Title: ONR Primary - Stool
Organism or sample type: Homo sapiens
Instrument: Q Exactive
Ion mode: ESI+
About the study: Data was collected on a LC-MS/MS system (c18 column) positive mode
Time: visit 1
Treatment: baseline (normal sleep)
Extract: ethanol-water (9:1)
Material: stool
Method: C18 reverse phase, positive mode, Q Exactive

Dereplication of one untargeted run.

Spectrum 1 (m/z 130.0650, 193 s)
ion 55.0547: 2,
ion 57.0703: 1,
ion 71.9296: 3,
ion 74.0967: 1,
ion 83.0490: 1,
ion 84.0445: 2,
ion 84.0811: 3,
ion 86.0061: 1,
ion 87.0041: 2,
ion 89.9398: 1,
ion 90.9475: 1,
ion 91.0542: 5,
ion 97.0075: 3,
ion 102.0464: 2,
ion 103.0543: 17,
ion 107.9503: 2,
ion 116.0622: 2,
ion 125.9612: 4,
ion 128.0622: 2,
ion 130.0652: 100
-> The ion is C9H8N+. Estimated probability 0.99.
Peaks: 103.0543 C8H7+; 91.0542 C7H7+

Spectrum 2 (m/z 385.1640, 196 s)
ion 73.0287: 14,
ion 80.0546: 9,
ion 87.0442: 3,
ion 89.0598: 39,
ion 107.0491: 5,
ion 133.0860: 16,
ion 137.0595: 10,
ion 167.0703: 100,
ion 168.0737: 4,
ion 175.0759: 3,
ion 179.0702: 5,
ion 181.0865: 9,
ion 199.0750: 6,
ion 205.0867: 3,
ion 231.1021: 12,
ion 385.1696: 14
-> The ion is C22H25O6+. Estimated probability 0.99.
Peaks: 231.1021 C14H15O3+; 199.0750 C13H11O2+; 181.0865 C10H13O3+; 179.0702 C10H11O3+; 167.0703 C9H11O3+; 137.0595 C8H9O2+; 107.0491 C7H7O+; 73.0287 C3H5O2+

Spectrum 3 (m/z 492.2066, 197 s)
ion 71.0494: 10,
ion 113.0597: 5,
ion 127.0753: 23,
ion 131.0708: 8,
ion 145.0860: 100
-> C21H34NO12+; most likely C21H30O12 as [M+NH4]+. No structure assigned. Estimated probability 0.92.
Peaks: 145.0860 C7H13O3+; 131.0708 C6H11O3+; 127.0753 C7H11O2+; 113.0597 C6H9O2+; 71.0494 C4H7O+

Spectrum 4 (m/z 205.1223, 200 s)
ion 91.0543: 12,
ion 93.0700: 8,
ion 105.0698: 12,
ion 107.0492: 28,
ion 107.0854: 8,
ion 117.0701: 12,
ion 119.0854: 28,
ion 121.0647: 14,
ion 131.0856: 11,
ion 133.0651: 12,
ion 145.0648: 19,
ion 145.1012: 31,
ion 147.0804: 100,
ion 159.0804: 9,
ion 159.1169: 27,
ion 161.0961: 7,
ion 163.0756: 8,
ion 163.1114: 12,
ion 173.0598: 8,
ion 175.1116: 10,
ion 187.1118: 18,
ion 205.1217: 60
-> The ion is C13H17O2+. Estimated probability 1.00.
Peaks: 205.1217 C13H17O2+ precursor; 187.1118 C13H15O+; 175.1116 C12H15O+; 163.1114 C11H15O+; 163.0756 C10H11O2+; 161.0961 C11H13O+; 159.1169 C12H15+; 159.0804 C11H11O+; 147.0804 C10H11O+; 145.1012 C11H13+; 145.0648 C10H9O+; 133.0651 C9H9O+; 131.0856 C10H11+; 121.0647 C8H9O+; 119.0854 C9H11+; 117.0701 C9H9+; 107.0854 C8H11+; 107.0492 C7H7O+; 105.0698 C8H9+; 93.0700 C7H9+; 91.0543 C7H7+

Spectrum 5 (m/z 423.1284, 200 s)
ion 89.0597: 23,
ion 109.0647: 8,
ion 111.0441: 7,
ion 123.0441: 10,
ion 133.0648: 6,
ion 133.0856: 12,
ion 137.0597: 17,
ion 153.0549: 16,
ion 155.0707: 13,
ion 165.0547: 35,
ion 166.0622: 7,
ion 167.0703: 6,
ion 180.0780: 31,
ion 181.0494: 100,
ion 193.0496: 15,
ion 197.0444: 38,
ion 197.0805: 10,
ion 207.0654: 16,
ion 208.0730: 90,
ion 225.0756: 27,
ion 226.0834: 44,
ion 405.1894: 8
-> C20H23O10+; most likely C20H22O10 as [M+H]+. No structure assigned. Estimated probability 0.97.
Peaks: 226.0834 C11H14O5+•; 225.0756 C11H13O5+; 208.0730 C11H12O4+•; 207.0654 C11H11O4+; 197.0805 C10H13O4+; 197.0444 C9H9O5+; 193.0496 C10H9O4+; 181.0494 C9H9O4+; 180.0780 C10H12O3+•; 167.0703 C9H11O3+; 165.0547 C9H9O3+; 155.0707 C8H11O3+; 153.0549 C8H9O3+; 137.0597 C8H9O2+; 133.0856 C6H13O3+; 133.0648 C9H9O+; 123.0441 C7H7O2+; 111.0441 C6H7O2+; 109.0647 C7H9O+; 89.0597 C4H9O2+
Ranked candidates for C20H22O10 [M+H]+: 0.47 COc1cc(C(=O)C(CO)Oc2c(OC)cc(C(=O)O)cc2OC)cc(OC)c1O; 0.53 something else

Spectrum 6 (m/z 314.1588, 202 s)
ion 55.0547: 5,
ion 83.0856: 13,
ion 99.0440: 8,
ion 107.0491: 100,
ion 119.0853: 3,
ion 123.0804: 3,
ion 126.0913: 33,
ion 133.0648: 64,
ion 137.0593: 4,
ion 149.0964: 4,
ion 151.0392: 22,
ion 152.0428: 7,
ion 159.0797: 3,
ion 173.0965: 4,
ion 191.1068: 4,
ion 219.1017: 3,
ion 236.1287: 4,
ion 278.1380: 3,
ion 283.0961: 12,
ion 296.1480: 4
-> The ion is C15H24NO6+. Estimated probability 0.98.
Peaks: 236.1287 C13H18NO3+; 173.0965 C12H13O+; 151.0392 C8H7O3+; 137.0593 C8H9O2+; 133.0648 C9H9O+; 126.0913 C7H12NO+; 107.0491 C7H7O+; 99.0440 C5H7O2+; 83.0856 C6H11+; 55.0547 C4H7+

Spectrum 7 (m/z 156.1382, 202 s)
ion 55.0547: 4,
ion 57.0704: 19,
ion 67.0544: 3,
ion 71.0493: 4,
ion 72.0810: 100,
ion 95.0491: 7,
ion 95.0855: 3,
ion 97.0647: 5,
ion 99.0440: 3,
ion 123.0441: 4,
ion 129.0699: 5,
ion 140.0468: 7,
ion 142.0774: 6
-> The ion is C9H18NO+. Estimated probability 0.99.
Peaks: 97.0647 C6H9O+; 72.0810 C4H10N+; 57.0704 C4H9+; 55.0547 C4H7+

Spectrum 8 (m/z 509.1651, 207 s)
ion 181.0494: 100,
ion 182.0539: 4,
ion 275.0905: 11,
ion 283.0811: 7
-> The ion is C24H29O12+. Estimated probability 0.99.
Peaks: 283.0811 C13H15O7+; 275.0905 C15H15O5+; 181.0494 C9H9O4+

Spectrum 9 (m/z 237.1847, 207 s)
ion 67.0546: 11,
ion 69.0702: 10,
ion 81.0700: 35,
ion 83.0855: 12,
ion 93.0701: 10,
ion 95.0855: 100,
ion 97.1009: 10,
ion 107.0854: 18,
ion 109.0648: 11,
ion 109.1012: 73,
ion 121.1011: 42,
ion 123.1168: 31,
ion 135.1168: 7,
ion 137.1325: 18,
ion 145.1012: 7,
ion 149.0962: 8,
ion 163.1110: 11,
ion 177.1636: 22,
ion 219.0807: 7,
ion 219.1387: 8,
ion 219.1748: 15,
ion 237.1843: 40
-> The ion is C15H25O2+. Estimated probability 1.00.
Peaks: 237.1843 C15H25O2+ precursor; 219.1748 C15H23O+; 177.1636 C13H21+; 163.1110 C11H15O+; 149.0962 C10H13O+; 137.1325 C10H17+; 135.1168 C10H15+; 123.1168 C9H15+; 121.1011 C9H13+; 109.1012 C8H13+; 109.0648 C7H9O+; 107.0854 C8H11+; 97.1009 C7H13+; 95.0855 C7H11+; 93.0701 C7H9+; 83.0855 C6H11+; 81.0700 C6H9+; 69.0702 C5H9+; 67.0546 C5H7+

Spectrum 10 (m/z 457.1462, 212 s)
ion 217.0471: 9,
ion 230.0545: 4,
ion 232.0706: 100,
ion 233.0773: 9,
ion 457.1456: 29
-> C22H26NaO9+; most likely C22H26O9 as [M+Na]+. No structure assigned. Estimated probability 0.90.
Peaks: 457.1456 C22H26NaO9+ precursor; 232.0706 C11H13NaO4+•; 217.0471 C10H10NaO4+
Ranked candidates for C22H26O9 [M+Na]+: 0.12 COc1cc(C(=O)C(CO)Oc2c(OC)cc(C=CCO)cc2OC)cc(OC)c1O (in silico); 0.05 COc1cc(C(O)C(CO)Oc2c(OC)cc(C=CCO)cc2OC)cc2c1OCO2 (in silico); 0.83 something else

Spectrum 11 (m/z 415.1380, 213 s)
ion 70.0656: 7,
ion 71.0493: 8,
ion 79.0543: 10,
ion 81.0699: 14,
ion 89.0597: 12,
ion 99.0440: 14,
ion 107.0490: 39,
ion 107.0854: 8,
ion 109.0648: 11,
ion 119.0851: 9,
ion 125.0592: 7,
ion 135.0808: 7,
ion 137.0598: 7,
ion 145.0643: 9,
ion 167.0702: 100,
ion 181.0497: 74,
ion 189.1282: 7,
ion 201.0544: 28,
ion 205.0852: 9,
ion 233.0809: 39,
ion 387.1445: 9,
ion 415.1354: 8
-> The ion is C22H23O8+. Estimated probability 0.99.
Peaks: 415.1354 C22H23O8+ precursor; 387.1445 C21H23O7+; 233.0809 C13H13O4+; 205.0852 C12H13O3+; 201.0544 C12H9O3+; 189.1282 C13H17O+; 181.0497 C9H9O4+; 167.0702 C9H11O3+; 145.0643 C10H9O+; 137.0598 C8H9O2+; 135.0808 C9H11O+; 125.0592 C7H9O2+; 119.0851 C9H11+; 109.0648 C7H9O+; 107.0854 C8H11+; 107.0490 C7H7O+; 99.0440 C5H7O2+; 89.0597 C4H9O2+; 81.0699 C6H9+; 79.0543 C6H7+; 71.0493 C4H7O+

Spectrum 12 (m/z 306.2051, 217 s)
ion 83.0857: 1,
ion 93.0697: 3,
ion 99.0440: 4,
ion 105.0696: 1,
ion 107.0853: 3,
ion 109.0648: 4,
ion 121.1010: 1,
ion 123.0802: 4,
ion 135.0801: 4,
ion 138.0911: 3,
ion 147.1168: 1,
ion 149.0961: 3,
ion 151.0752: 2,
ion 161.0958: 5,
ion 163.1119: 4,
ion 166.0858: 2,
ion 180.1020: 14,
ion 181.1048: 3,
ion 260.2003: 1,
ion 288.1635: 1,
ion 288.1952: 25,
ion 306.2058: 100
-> The ion is C18H28NO3+. Estimated probability 0.97.
Peaks: 306.2058 C18H28NO3+ precursor; 288.1952 C18H26NO2+; 260.2003 C17H26NO+; 180.1020 C10H14NO2+; 166.0858 C9H12NO2+; 163.1119 C11H15O+; 161.0958 C11H13O+; 151.0752 C9H11O2+; 149.0961 C10H13O+; 147.1168 C11H15+; 138.0911 C8H12NO+; 135.0801 C9H11O+; 123.0802 C8H11O+; 121.1010 C9H13+; 109.0648 C7H9O+; 107.0853 C8H11+; 105.0696 C8H9+; 99.0440 C5H7O2+; 93.0697 C7H9+; 83.0857 C6H11+

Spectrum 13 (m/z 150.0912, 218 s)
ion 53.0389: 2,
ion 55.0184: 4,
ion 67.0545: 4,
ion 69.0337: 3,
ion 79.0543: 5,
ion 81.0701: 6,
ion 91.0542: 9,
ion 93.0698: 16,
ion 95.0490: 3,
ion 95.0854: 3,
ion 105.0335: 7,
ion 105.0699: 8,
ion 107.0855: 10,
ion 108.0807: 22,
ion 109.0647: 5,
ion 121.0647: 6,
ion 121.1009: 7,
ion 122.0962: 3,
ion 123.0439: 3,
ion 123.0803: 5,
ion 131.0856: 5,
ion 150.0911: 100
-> The ion is C9H12NO+. May be an in-source fragment. Estimated probability 1.00.
Peaks: 150.0911 C9H12NO+ precursor; 123.0803 C8H11O+; 122.0962 C8H12N+; 121.0647 C8H9O+; 109.0647 C7H9O+; 108.0807 C7H10N+; 107.0855 C8H11+; 105.0699 C8H9+; 105.0335 C7H5O+; 95.0854 C7H11+; 95.0490 C6H7O+; 93.0698 C7H9+; 91.0542 C7H7+; 81.0701 C6H9+; 79.0543 C6H7+; 69.0337 C4H5O+; 67.0545 C5H7+; 55.0184 C3H3O+; 53.0389 C4H5+

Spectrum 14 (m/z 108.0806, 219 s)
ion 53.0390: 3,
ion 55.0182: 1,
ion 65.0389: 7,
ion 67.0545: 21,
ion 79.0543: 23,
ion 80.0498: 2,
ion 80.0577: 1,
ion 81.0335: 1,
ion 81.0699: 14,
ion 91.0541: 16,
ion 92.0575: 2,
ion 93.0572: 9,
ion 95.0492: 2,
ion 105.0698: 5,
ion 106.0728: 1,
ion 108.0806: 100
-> The ion is C7H10N+. Estimated probability 1.00.
Peaks: 108.0806 C7H10N+ precursor; 93.0572 C6H7N+•; 91.0541 C7H7+; 81.0699 C6H9+; 80.0498 C5H6N+; 79.0543 C6H7+; 67.0545 C5H7+; 65.0389 C5H5+; 53.0390 C4H5+

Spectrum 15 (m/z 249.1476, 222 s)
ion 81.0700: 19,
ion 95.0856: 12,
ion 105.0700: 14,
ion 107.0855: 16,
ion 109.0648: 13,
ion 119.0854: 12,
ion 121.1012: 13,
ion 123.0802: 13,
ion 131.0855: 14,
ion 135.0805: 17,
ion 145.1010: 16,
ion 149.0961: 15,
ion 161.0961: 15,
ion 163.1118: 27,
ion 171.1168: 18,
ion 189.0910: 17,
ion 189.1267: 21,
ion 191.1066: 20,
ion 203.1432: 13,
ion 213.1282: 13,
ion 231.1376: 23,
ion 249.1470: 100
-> Putatively Dihydroartemisinin (C15H24O5, [M+H-2H2O]+): C1CC2C(C)CCC3C(C)C(O)OC4OC1(C)OOC423. Belongs to Prenol lipids.
Peaks: 249.1470 C15H21O3+ precursor; 231.1376 C15H19O2+; 213.1282 C15H17O+; 203.1432 C14H19O+; 191.1066 C12H15O2+; 189.1267 C13H17O+; 171.1168 C13H15+; 163.1118 C11H15O+; 161.0961 C11H13O+; 149.0961 C10H13O+; 145.1010 C11H13+; 135.0805 C9H11O+; 131.0855 C10H11+; 123.0802 C8H11O+; 121.1012 C9H13+; 119.0854 C9H11+; 109.0648 C7H9O+; 107.0855 C8H11+; 105.0700 C8H9+; 95.0856 C7H11+; 81.0700 C6H9+

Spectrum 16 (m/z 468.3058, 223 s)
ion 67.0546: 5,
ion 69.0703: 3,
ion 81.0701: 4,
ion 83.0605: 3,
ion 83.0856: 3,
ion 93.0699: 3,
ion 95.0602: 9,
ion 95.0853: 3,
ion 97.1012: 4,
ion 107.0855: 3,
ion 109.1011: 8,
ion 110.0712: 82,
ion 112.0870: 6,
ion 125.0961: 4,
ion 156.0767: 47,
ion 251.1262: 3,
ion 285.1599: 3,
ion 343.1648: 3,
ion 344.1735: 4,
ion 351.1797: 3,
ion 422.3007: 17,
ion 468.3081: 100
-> C24H42N3O6+; most likely C24H41N3O6 as [M+H]+. No structure assigned. Estimated probability 0.94.
Peaks: 468.3081 C24H42N3O6+ precursor; 422.3007 C23H40N3O4+; 156.0767 C6H10N3O2+; 125.0961 C8H13O+; 112.0870 C5H10N3+; 110.0712 C5H8N3+; 109.1011 C8H13+; 97.1012 C7H13+; 95.0602 C5H7N2+; 93.0699 C7H9+; 83.0605 C4H7N2+; 81.0701 C6H9+; 67.0546 C5H7+

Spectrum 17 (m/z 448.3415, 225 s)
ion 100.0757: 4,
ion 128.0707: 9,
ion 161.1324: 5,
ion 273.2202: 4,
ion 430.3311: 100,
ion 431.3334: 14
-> The ion is C27H46NO4+. Likely class: Steroids and steroid derivatives. Estimated probability 1.00.
Peaks: 430.3311 C27H44NO3+; 273.2202 C19H29O+; 161.1324 C12H17+; 128.0707 C6H10NO2+

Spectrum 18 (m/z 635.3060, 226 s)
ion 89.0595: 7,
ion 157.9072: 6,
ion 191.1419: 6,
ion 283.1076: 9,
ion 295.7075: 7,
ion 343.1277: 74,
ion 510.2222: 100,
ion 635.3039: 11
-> C34H43N4O8+; most likely C34H42N4O8 as [M+H]+. No structure assigned. Likely class: Tetrapyrroles and derivatives. Estimated probability 0.92.
Peaks: 635.3039 C34H43N4O8+ precursor; 510.2222 C27H32N3O7+; 343.1277 C18H19N2O5+; 283.1076 C16H15N2O3+

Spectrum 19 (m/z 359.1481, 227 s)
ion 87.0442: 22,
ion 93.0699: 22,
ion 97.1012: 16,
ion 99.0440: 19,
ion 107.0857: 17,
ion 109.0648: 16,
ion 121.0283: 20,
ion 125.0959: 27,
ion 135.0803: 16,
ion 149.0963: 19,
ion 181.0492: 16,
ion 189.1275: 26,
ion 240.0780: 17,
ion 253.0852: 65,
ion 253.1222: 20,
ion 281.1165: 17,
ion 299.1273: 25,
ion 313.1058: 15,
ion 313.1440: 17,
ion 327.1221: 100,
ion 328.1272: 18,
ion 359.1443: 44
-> The ion is C20H23O6+. Estimated probability 1.00.
Peaks: 327.1221 C19H19O5+; 313.1440 C19H21O4+; 299.1273 C18H19O4+; 281.1165 C18H17O3+; 253.1222 C17H17O2+; 253.0852 C16H13O3+; 240.0780 C15H12O3+•; 189.1275 C13H17O+; 181.0492 C9H9O4+; 149.0963 C10H13O+; 135.0803 C9H11O+; 125.0959 C8H13O+; 121.0283 C7H5O2+; 109.0648 C7H9O+; 107.0857 C8H11+; 99.0440 C5H7O2+; 97.1012 C7H13+; 93.0699 C7H9+; 87.0442 C4H7O2+

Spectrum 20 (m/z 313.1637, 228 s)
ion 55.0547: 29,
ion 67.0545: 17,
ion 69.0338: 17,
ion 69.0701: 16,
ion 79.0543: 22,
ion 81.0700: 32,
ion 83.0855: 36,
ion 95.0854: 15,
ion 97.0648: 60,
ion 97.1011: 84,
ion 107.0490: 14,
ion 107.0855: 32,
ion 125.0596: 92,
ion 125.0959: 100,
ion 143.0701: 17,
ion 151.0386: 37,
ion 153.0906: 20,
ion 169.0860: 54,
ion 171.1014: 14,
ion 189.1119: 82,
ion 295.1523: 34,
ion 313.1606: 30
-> The ion is C16H25O6+. Estimated probability 0.98.
Peaks: 189.1119 C9H17O4+; 171.1014 C9H15O3+; 169.0860 C9H13O3+; 153.0906 C9H13O2+; 151.0386 C8H7O3+; 143.0701 C7H11O3+; 125.0959 C8H13O+; 125.0596 C7H9O2+; 107.0855 C8H11+; 107.0490 C7H7O+; 97.1011 C7H13+; 97.0648 C6H9O+; 95.0854 C7H11+; 83.0855 C6H11+; 81.0700 C6H9+; 79.0543 C6H7+; 69.0701 C5H9+; 69.0338 C4H5O+; 67.0545 C5H7+; 55.0547 C4H7+

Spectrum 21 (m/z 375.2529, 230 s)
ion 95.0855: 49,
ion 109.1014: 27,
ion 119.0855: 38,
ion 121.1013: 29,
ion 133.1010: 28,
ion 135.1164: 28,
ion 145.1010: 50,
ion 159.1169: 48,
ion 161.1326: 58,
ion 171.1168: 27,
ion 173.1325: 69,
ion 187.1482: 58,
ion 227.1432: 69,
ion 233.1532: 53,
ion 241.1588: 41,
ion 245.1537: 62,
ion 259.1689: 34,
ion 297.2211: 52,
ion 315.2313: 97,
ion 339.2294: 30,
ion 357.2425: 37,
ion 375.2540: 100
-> The ion is C23H35O4+. Estimated probability 0.98.
Peaks: 375.2540 C23H35O4+ precursor; 357.2425 C23H33O3+; 315.2313 C21H31O2+; 297.2211 C21H29O+; 259.1689 C17H23O2+; 245.1537 C16H21O2+; 241.1588 C17H21O+; 233.1532 C15H21O2+; 227.1432 C16H19O+; 187.1482 C14H19+; 173.1325 C13H17+; 171.1168 C13H15+; 161.1326 C12H17+; 159.1169 C12H15+; 145.1010 C11H13+; 135.1164 C10H15+; 133.1010 C10H13+; 121.1013 C9H13+; 119.0855 C9H11+; 109.1014 C8H13+; 95.0855 C7H11+

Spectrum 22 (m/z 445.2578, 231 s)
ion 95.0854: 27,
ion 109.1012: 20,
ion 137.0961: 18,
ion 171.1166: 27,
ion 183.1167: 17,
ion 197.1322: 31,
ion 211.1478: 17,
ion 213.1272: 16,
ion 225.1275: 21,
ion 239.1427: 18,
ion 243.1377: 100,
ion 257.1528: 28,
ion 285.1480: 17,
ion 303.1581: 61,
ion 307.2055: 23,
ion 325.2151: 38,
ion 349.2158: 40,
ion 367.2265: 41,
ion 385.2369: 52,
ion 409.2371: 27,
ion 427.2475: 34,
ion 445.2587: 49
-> The ion is C26H37O6+. Estimated probability 1.00.
Peaks: 445.2587 C26H37O6+ precursor; 427.2475 C26H35O5+; 409.2371 C26H33O4+; 385.2369 C24H33O4+; 367.2265 C24H31O3+; 349.2158 C24H29O2+; 325.2151 C22H29O2+; 307.2055 C22H27O+; 303.1581 C18H23O4+; 285.1480 C18H21O3+; 257.1528 C17H21O2+; 243.1377 C16H19O2+; 239.1427 C17H19O+; 225.1275 C16H17O+; 213.1272 C15H17O+; 211.1478 C16H19+; 197.1322 C15H17+; 183.1167 C14H15+; 171.1166 C13H15+; 137.0961 C9H13O+; 109.1012 C8H13+; 95.0854 C7H11+

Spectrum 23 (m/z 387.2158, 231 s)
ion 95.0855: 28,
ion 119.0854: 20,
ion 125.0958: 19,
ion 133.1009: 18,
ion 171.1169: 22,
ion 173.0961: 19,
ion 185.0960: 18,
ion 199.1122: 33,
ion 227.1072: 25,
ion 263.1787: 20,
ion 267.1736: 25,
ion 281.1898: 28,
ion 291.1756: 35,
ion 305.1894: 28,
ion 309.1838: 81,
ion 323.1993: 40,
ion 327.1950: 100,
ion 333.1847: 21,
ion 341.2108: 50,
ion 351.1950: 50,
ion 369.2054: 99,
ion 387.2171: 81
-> The ion is C23H31O5+. Estimated probability 1.00.
Peaks: 387.2171 C23H31O5+ precursor; 369.2054 C23H29O4+; 351.1950 C23H27O3+; 341.2108 C22H29O3+; 333.1847 C23H25O2+; 327.1950 C21H27O3+; 323.1993 C22H27O2+; 309.1838 C21H25O2+; 305.1894 C22H25O+; 281.1898 C20H25O+; 267.1736 C19H23O+; 263.1787 C20H23+; 227.1072 C15H15O2+; 199.1122 C14H15O+; 185.0960 C13H13O+; 173.0961 C12H13O+; 171.1169 C13H15+; 133.1009 C10H13+; 125.0958 C8H13O+; 119.0854 C9H11+; 95.0855 C7H11+

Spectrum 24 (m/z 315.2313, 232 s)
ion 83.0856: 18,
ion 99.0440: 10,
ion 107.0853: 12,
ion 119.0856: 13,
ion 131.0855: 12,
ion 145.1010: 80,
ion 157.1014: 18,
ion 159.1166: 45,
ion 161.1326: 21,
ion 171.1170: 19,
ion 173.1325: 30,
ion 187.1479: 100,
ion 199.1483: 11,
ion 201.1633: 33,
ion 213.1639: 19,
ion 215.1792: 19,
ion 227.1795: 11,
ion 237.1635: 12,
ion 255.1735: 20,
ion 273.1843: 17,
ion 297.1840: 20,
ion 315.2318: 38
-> The ion is C21H31O2+. Estimated probability 0.99.
Peaks: 315.2318 C21H31O2+ precursor; 273.1843 C18H25O2+; 255.1735 C18H23O+; 237.1635 C18H21+; 227.1795 C17H23+; 215.1792 C16H23+; 213.1639 C16H21+; 201.1633 C15H21+; 199.1483 C15H19+; 187.1479 C14H19+; 173.1325 C13H17+; 171.1170 C13H15+; 161.1326 C12H17+; 159.1166 C12H15+; 157.1014 C12H13+; 145.1010 C11H13+; 131.0855 C10H11+; 119.0856 C9H11+; 107.0853 C8H11+; 99.0440 C5H7O2+; 83.0856 C6H11+

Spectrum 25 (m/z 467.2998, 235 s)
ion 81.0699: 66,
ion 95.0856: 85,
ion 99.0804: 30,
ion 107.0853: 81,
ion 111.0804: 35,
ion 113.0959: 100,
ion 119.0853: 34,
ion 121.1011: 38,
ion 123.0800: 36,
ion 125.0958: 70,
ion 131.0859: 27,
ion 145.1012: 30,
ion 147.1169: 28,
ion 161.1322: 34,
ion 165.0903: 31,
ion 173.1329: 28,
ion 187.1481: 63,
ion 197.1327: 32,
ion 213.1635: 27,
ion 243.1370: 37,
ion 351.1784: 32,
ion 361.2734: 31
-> The ion is C26H43O7+. Estimated probability 0.95.
Peaks: 361.2734 C23H37O3+; 243.1370 C16H19O2+; 213.1635 C16H21+; 197.1327 C15H17+; 187.1481 C14H19+; 173.1329 C13H17+; 165.0903 C10H13O2+; 161.1322 C12H17+; 147.1169 C11H15+; 145.1012 C11H13+; 131.0859 C10H11+; 125.0958 C8H13O+; 123.0800 C8H11O+; 121.1011 C9H13+; 119.0853 C9H11+; 113.0959 C7H13O+; 111.0804 C7H11O+; 107.0853 C8H11+; 99.0804 C6H11O+; 95.0856 C7H11+; 81.0699 C6H9+
